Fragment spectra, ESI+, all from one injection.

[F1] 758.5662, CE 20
mass_to_charge:184.0737 i:100 ion:C5H15NO4P+
mass_to_charge:648.6316 i:26
mass_to_charge:649.6256 i:7
Interpretation: Fragments are those of a phosphatidylcholine. Mass fits PC 34:2, C42H80NO8P, as [M+H]+. Sum composition; the individual chains are not resolved. Retention 292 s.

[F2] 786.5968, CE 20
mass_to_charge:184.0734 i:100 ion:C5H15NO4P+
mass_to_charge:185.0783 i:6
mass_to_charge:786.5950 i:20 ion:C44H85NO8P+ (precursor)
Interpretation: Level 3: PC 36:2 | C44H84NO8P | [M+H]+. Retention 291 s.

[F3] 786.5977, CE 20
mass_to_charge:184.0737 i:100 ion:C5H15NO4P+
mass_to_charge:185.0793 i:7
mass_to_charge:786.5934 i:25 ion:C44H85NO8P+ (precursor)
Interpretation: Ion formula C44H85NO8P+; adduct and structure open. Likely class: Glycerophospholipids. Retention 289 s.

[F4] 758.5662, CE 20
mass_to_charge:184.0730 i:100 ion:C5H15NO4P+
mass_to_charge:648.6262 i:36
mass_to_charge:649.6370 i:15
mass_to_charge:758.5671 i:13 ion:C42H81NO8P+ (precursor)
Interpretation: phosphatidylcholine; PC 34:2; C42H80NO8P; [M+H]+. Retention 293 s.

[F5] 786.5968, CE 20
mass_to_charge:184.0731 i:100 ion:C5H15NO4P+
mass_to_charge:185.0774 i:6
mass_to_charge:786.5898 i:13
Interpretation: PC 36:2, C44H84NO8P, [M+H]+; phosphatidylcholine by its class-specific fragments. Retention 292 s.

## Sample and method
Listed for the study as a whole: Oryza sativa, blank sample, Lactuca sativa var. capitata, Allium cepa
Acquired on: Waters Xevo G2 Q-Tof
Sample metadata: tissue: leaf, stem; growth med: soil (promix and vermiculite); cultivar: White star; organism: Allium fistulosum
Data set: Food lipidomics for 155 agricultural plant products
